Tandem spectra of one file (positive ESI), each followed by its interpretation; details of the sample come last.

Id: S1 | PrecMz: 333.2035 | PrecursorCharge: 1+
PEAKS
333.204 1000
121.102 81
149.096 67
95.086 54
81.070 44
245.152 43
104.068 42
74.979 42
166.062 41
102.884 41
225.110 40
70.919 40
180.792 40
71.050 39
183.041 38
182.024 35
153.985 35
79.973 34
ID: Composition C18H30NaO4+; not identified further. This ion alone may not settle the call. Retention 272 s.
Peaks: 71.050 C4H7O+; 81.070 C6H9+; 95.086 C7H11+; 121.102 C9H13+; 149.096 C10H13O+; 166.062 C9H10O3+•; 225.110 C10H18NaO4+; 245.152 C14H22NaO2+ (C4H8O2 lost); 333.204 C18H30NaO4+ precursor

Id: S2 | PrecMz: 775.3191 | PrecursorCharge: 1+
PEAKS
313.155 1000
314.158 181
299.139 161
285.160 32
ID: Composition C40H47N4O12+; not identified further. Retention 272 s.
Peaks: 299.139 C17H19N2O3+; 313.155 C18H21N2O3+

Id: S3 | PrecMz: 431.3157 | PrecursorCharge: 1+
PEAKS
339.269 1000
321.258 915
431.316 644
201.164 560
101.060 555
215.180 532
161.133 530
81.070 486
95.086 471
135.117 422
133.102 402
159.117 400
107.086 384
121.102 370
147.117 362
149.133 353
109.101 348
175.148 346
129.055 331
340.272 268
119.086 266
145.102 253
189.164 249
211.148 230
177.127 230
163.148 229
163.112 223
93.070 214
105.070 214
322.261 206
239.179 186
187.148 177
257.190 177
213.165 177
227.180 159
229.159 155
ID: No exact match. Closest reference: a known compound, CCOC(=O)CCC(C)C1CCC2C3CCC4CC(O)CCC4(C)C3CC(O)C12C ([M+H-H2O]+ 403.3207), shifted by +27.9949 (+CO). Ion formula C27H43O4+. The scaffold is a hypothesis. Retention 272 s.
Peaks: 81.070 C6H9+; 93.070 C7H9+; 95.086 C7H11+; 101.060 C5H9O2+; 105.070 C8H9+; 107.086 C8H11+; 109.101 C8H13+; 119.086 C9H11+; 121.102 C9H13+; 129.055 C6H9O3+; 133.102 C10H13+; 135.117 C10H15+; 145.102 C11H13+; 147.117 C11H15+; 149.133 C11H17+; 159.117 C12H15+; 161.133 C12H17+; 163.112 C11H15O+; 163.148 C12H19+; 175.148 C13H19+; 177.127 C12H17O+; 187.148 C14H19+; 189.164 C14H21+; 201.164 C15H21+; 211.148 C16H19+; 215.180 C16H23+; 229.159 C16H21O+; 257.190 C18H25O+; 321.258 C24H33+; 339.269 C24H35O+ (C3H8O3 lost); 431.316 C27H43O4+ precursor

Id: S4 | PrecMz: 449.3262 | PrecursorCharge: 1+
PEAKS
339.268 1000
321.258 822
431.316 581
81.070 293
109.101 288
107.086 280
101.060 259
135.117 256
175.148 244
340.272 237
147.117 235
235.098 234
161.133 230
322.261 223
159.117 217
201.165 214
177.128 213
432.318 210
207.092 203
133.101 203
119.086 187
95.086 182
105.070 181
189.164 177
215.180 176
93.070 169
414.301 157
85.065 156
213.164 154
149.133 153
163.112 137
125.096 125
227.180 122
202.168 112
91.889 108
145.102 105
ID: Composition C27H45O5+; not identified further. Class: Steroids and steroid derivatives. Retention 273 s.
Peaks: 81.070 C6H9+; 85.065 C5H9O+; 93.070 C7H9+; 95.086 C7H11+; 101.060 C5H9O2+; 105.070 C8H9+; 107.086 C8H11+; 109.101 C8H13+; 119.086 C9H11+; 125.096 C8H13O+; 133.101 C10H13+; 135.117 C10H15+; 145.102 C11H13+; 147.117 C11H15+; 149.133 C11H17+; 159.117 C12H15+; 161.133 C12H17+; 163.112 C11H15O+; 175.148 C13H19+; 177.128 C12H17O+; 189.164 C14H21+; 201.165 C15H21+; 213.164 C16H21+; 215.180 C16H23+; 227.180 C17H23+; 321.258 C24H33+; 339.268 C24H35O+; 431.316 C27H43O4+ (H2O lost)

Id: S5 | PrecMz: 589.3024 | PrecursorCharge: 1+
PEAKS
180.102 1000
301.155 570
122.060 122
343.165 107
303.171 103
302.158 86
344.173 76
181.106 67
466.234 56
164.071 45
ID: C33H41N4O6+; most likely C33H40N4O6 as [M+H]+. No structure assigned. Retention 273 s.
Peaks: 122.060 C7H8NO+; 164.071 C9H10NO2+; 180.102 C10H14NO2+; 301.155 C17H21N2O3+; 303.171 C17H23N2O3+; 343.165 C19H23N2O4+; 466.234 C26H32N3O5+
Structure candidates for C33H40N4O6 [M+H]+, most likely first: C=CC1=C(C)C(Cc2[nH]c(Cc3[nH]c(CC4NC(=O)C(C)=C4C=C)c(C)c3CCC(=O)O)c(CCC(=O)O)c2C)NC1=O, p=0.40; C=CC1=C(C)C(Cc2[nH]c(Cc3[nH]c(CC4NC(=O)C(C=C)=C4C)c(C)c3CCC(=O)O)c(CCC(=O)O)c2C)NC1=O (in silico), p=0.03; none of these, p=0.57

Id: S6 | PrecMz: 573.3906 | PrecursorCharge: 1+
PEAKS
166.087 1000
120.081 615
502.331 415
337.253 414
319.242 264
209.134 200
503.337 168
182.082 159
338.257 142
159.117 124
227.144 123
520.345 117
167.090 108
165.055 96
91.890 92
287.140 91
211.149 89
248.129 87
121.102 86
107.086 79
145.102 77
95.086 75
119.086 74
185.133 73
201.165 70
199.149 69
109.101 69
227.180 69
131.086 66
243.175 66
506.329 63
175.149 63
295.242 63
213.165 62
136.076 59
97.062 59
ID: C33H49NO6, [M+NH4]+: Phe-CA or an isomer (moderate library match). CC(CCC(=O)NC(Cc1ccccc1)C(=O)O)C1CCC2C3C(O)CC4CC(O)CCC4(C)C3CC(O)C12C. Retention 274 s.
Peaks: 95.086 C7H11+; 107.086 C8H11+; 119.086 C9H11+; 120.081 C8H10N+; 121.102 C9H13+; 131.086 C10H11+; 145.102 C11H13+; 159.117 C12H15+; 166.087 C9H12NO2+; 185.133 C14H17+; 199.149 C15H19+; 201.165 C15H21+; 209.134 C16H17+; 211.149 C16H19+; 213.165 C16H21+; 227.144 C16H19O+; 227.180 C17H23+; 248.129 C14H18NO3+; 295.242 C22H31+; 319.242 C24H31+; 337.253 C24H33O+; 502.331 C33H44NO3+ (H9NO3 lost)

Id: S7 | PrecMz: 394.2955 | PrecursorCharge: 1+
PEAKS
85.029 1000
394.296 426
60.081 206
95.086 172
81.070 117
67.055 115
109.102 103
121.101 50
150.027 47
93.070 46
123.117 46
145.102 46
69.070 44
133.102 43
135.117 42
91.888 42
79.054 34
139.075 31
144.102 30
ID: Composition C23H40NO4+; not identified further. Retention 274 s.
Peaks: 60.081 C3H10N+; 67.055 C5H7+; 69.070 C5H9+; 81.070 C6H9+; 85.029 C4H5O2+; 93.070 C7H9+; 95.086 C7H11+; 109.102 C8H13+; 121.101 C9H13+; 123.117 C9H15+; 133.102 C10H13+; 135.117 C10H15+; 145.102 C11H13+; 394.296 C23H40NO4+ precursor

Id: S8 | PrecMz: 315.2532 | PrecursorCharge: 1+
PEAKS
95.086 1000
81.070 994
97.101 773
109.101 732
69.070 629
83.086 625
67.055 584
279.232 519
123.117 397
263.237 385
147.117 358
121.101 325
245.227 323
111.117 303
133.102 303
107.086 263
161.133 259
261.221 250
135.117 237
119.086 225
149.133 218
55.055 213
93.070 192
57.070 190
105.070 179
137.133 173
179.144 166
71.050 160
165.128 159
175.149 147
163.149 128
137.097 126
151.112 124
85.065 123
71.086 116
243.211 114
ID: C18H35O4+; most likely C18H34O4 as [M+H]+. No structure assigned. Retention 276 s.
Peaks: 55.055 C4H7+; 57.070 C4H9+; 67.055 C5H7+; 69.070 C5H9+; 71.050 C4H7O+; 71.086 C5H11+; 81.070 C6H9+; 83.086 C6H11+; 85.065 C5H9O+; 93.070 C7H9+; 95.086 C7H11+; 97.101 C7H13+; 105.070 C8H9+; 107.086 C8H11+; 109.101 C8H13+; 111.117 C8H15+; 119.086 C9H11+; 121.101 C9H13+; 123.117 C9H15+; 133.102 C10H13+; 135.117 C10H15+; 137.097 C9H13O+; 137.133 C10H17+; 147.117 C11H15+; 149.133 C11H17+; 151.112 C10H15O+; 161.133 C12H17+; 163.149 C12H19+; 165.128 C11H17O+; 243.211 C18H27+ (H8O4 lost); 261.221 C18H29O+ (3 H2O lost); 279.232 C18H31O2+ (2 H2O lost)

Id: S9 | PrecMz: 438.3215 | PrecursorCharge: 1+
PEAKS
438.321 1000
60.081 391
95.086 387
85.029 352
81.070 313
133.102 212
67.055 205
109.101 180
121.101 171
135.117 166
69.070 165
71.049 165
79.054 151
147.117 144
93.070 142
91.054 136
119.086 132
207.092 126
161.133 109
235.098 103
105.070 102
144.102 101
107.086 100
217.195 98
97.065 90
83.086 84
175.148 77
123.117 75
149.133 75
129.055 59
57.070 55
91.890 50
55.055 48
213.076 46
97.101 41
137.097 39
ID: Lipid: CAR 18:3;O (C25H43NO5, [M+H]+). Retention 280 s.
Peaks: 55.055 C4H7+; 57.070 C4H9+; 60.081 C3H10N+; 67.055 C5H7+; 69.070 C5H9+; 71.049 C4H7O+; 79.054 C6H7+; 81.070 C6H9+; 83.086 C6H11+; 85.029 C4H5O2+; 91.054 C7H7+; 93.070 C7H9+; 95.086 C7H11+; 97.065 C6H9O+; 97.101 C7H13+; 105.070 C8H9+; 107.086 C8H11+; 109.101 C8H13+; 119.086 C9H11+; 121.101 C9H13+; 123.117 C9H15+; 129.055 C6H9O3+; 133.102 C10H13+; 135.117 C10H15+; 137.097 C9H13O+; 144.102 C7H14NO2+; 147.117 C11H15+; 149.133 C11H17+; 161.133 C12H17+; 175.148 C13H19+; 213.076 C10H13O5+; 217.195 C16H25+; 438.321 C25H44NO5+ precursor

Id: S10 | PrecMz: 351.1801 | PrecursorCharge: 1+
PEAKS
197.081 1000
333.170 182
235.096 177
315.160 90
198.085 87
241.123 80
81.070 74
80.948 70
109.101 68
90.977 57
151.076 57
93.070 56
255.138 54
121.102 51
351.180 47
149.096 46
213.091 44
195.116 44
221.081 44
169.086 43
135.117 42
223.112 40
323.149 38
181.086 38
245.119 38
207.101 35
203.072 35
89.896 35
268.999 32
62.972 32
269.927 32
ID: C19H27O6+; most likely C19H26O6 as [M+H]+. No structure assigned. Retention 284 s.
Peaks: 81.070 C6H9+; 93.070 C7H9+; 109.101 C8H13+; 121.102 C9H13+; 135.117 C10H15+; 149.096 C10H13O+; 151.076 C9H11O2+; 169.086 C9H13O3+; 197.081 C10H13O4+; 221.081 C12H13O4+; 235.096 C13H15O4+; 241.123 C16H17O2+; 255.138 C17H19O2+ (C2H8O4 lost); 315.160 C19H23O4+ (2 H2O lost); 333.170 C19H25O5+ (H2O lost); 351.180 C19H27O6+ precursor

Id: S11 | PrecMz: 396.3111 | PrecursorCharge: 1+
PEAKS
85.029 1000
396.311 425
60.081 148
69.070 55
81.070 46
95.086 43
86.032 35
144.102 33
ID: Fragments are those of a acylcarnitine. Mass fits CAR 16:2, C23H41NO4, as [M+H]+. Retention 287 s.
Peaks: 60.081 C3H10N+; 69.070 C5H9+; 81.070 C6H9+; 85.029 C4H5O2+; 95.086 C7H11+; 396.311 C23H42NO4+ precursor

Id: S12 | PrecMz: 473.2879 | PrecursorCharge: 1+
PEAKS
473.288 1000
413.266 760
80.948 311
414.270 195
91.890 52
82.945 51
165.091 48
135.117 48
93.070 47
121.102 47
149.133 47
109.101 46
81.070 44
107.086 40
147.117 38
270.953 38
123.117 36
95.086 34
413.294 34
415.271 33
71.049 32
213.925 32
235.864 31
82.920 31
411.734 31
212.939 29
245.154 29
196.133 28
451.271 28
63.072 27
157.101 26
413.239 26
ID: C26H42NaO6+; most likely C26H42O6 as [M+Na]+. No structure assigned. Retention 289 s.
Peaks: 71.049 C4H7O+; 81.070 C6H9+; 93.070 C7H9+; 95.086 C7H11+; 107.086 C8H11+; 109.101 C8H13+; 121.102 C9H13+; 123.117 C9H15+; 135.117 C10H15+; 147.117 C11H15+; 149.133 C11H17+; 165.091 C10H13O2+; 413.266 C24H38NaO4+ (C2H4O2 lost); 473.288 C26H42NaO6+ precursor

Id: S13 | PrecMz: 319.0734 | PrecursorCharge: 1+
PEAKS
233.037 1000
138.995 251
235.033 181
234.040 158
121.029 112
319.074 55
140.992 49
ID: Neutral formula C17H15ClO4 ([M+H]+); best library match Fenofibric acid, SMILES CC(C)(Oc1ccc(C(=O)c2ccc(Cl)cc2)cc1)C(=O)O. Retention 290 s.
Peaks: 121.029 C7H5O2+; 138.995 C7H4ClO+; 233.037 C13H10ClO2+ (C4H6O2 lost); 319.074 C17H16ClO4+ precursor

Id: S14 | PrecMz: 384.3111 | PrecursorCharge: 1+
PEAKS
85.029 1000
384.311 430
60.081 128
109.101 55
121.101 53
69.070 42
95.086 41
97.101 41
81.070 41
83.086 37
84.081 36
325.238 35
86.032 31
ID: [M+H]+ of CAR 15:1, C22H41NO4 (rule-based lipid annotation). Retention 291 s.
Peaks: 60.081 C3H10N+; 69.070 C5H9+; 81.070 C6H9+; 85.029 C4H5O2+; 95.086 C7H11+; 97.101 C7H13+; 109.101 C8H13+; 121.101 C9H13+; 384.311 C22H42NO4+ precursor

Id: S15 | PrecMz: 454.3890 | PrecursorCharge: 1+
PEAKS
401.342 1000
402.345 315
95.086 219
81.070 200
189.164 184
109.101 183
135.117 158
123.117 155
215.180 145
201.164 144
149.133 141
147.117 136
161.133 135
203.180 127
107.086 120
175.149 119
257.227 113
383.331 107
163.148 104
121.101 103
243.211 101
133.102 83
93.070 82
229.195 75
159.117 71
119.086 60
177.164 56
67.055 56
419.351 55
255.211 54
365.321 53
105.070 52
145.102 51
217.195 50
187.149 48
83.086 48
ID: C27H52NO4+; most likely C27H48O4 as [M+NH4]+. No structure assigned. Class: Steroids and steroid derivatives. Retention 292 s.
Peaks: 67.055 C5H7+; 81.070 C6H9+; 83.086 C6H11+; 93.070 C7H9+; 95.086 C7H11+; 105.070 C8H9+; 107.086 C8H11+; 109.101 C8H13+; 119.086 C9H11+; 121.101 C9H13+; 123.117 C9H15+; 133.102 C10H13+; 135.117 C10H15+; 145.102 C11H13+; 147.117 C11H15+; 149.133 C11H17+; 159.117 C12H15+; 161.133 C12H17+; 163.148 C12H19+; 175.149 C13H19+; 177.164 C13H21+; 187.149 C14H19+; 189.164 C14H21+; 201.164 C15H21+; 203.180 C15H23+; 215.180 C16H23+; 217.195 C16H25+; 229.195 C17H25+; 243.211 C18H27+; 365.321 C27H41+ (H11NO4 lost); 383.331 C27H43O+ (H9NO3 lost); 401.342 C27H45O2+ (2 H2O + NH3 lost); 419.351 C27H47O3+ (H2O + NH3 lost)

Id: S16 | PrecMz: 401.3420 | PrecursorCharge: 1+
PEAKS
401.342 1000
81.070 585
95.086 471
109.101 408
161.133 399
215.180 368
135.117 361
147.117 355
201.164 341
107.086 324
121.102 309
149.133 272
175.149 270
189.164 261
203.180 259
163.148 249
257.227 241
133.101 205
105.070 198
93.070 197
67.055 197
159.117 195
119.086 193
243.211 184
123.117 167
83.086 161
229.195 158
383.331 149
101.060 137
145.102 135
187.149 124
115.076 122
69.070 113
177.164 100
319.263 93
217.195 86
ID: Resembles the [M+H-H2O]+ spectrum of 24(S)-hydroxycholesterol (CC(C)C(O)CCC(C)C1CCC2C3CC=C4CC(O)CCC4(C)C3CCC12C, m/z 385.3465); the precursor differs by +O. That gives C27H45O2+. Probably an extra oxygen (hydroxylated or oxidized form); the site is not known. The link is tentative. Co-elutes with S15, which gives this ion as a fragment: possibly formed in the source. Retention 293 s.
Peaks: 67.055 C5H7+; 69.070 C5H9+; 81.070 C6H9+; 83.086 C6H11+; 93.070 C7H9+; 95.086 C7H11+; 105.070 C8H9+; 107.086 C8H11+; 109.101 C8H13+; 115.076 C6H11O2+; 119.086 C9H11+; 121.102 C9H13+; 123.117 C9H15+; 133.101 C10H13+; 135.117 C10H15+; 145.102 C11H13+; 147.117 C11H15+; 149.133 C11H17+; 159.117 C12H15+; 161.133 C12H17+; 163.148 C12H19+; 175.149 C13H19+; 177.164 C13H21+; 187.149 C14H19+; 189.164 C14H21+; 201.164 C15H21+; 203.180 C15H23+; 215.180 C16H23+; 217.195 C16H25+; 229.195 C17H25+; 257.227 C19H29+; 383.331 C27H43O+ (H2O lost); 401.342 C27H45O2+ precursor

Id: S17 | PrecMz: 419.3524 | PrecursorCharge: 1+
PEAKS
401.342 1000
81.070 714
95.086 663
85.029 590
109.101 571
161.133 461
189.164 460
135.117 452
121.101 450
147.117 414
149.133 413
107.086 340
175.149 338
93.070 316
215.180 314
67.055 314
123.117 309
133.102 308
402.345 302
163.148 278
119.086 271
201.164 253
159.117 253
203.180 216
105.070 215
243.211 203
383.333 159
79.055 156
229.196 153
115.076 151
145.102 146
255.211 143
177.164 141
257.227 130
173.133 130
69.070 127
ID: Composition C27H47O3+; not identified further. Retention 293 s.
Peaks: 67.055 C5H7+; 69.070 C5H9+; 79.055 C6H7+; 81.070 C6H9+; 85.029 C4H5O2+; 93.070 C7H9+; 95.086 C7H11+; 105.070 C8H9+; 107.086 C8H11+; 109.101 C8H13+; 115.076 C6H11O2+; 119.086 C9H11+; 121.101 C9H13+; 123.117 C9H15+; 133.102 C10H13+; 135.117 C10H15+; 145.102 C11H13+; 147.117 C11H15+; 149.133 C11H17+; 159.117 C12H15+; 161.133 C12H17+; 163.148 C12H19+; 173.133 C13H17+; 175.149 C13H19+; 177.164 C13H21+; 189.164 C14H21+; 201.164 C15H21+; 203.180 C15H23+; 215.180 C16H23+; 229.196 C17H25+; 243.211 C18H27+; 257.227 C19H29+; 383.333 C27H43O+ (2 H2O lost); 401.342 C27H45O2+ (H2O lost)
Structure candidates for C27H46O3 [M+H]+, most likely first: 7alpha,25-dihydroxycholesterol, CC(CCCC(C)(C)O)C1CCC2C3C(O)C=C4CC(O)CCC4(C)C3CCC12C, p=0.08; Dihydroxycholesterol, CC(CCCC(C)C1CCC2C3CC=C4CC(O)CCC4(C)C3CCC12C)C(O)O, p=0.03; 24S,25-dihydroxycholesterol, CC(CCC(O)C(C)(C)O)C1CCC2C3CC=C4CC(O)CCC4(C)C3CCC12C, p=0.03; CC(CCCC(C)C1CCC2C3CC4OCC5(CCCCC45)C3CCC12C)C(O)O, p=0.03; none of these, p=0.83

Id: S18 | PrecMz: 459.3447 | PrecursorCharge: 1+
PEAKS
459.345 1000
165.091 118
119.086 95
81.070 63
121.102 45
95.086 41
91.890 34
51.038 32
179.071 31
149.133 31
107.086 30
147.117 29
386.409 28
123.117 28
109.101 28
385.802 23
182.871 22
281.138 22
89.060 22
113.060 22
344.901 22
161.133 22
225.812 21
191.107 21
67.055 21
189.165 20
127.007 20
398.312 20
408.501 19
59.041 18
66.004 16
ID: C27H48NaO4+; most likely C27H48O4 as [M+Na]+. No structure assigned. This ion alone may not settle the call. Retention 294 s.
Peaks: 67.055 C5H7+; 81.070 C6H9+; 95.086 C7H11+; 107.086 C8H11+; 109.101 C8H13+; 113.060 C6H9O2+; 119.086 C9H11+; 121.102 C9H13+; 123.117 C9H15+; 147.117 C11H15+; 149.133 C11H17+; 161.133 C12H17+; 165.091 C10H13O2+; 179.071 C10H11O3+; 189.165 C14H21+; 191.107 C12H15O2+; 459.345 C27H48NaO4+ precursor

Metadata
Species: Homo sapiens
MS platform: Q Exactive
Preparation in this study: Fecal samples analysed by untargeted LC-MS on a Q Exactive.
Clinical group: inflammatory bowel disease
Material: feces
Title: IBD Stool Samples Metabolomics
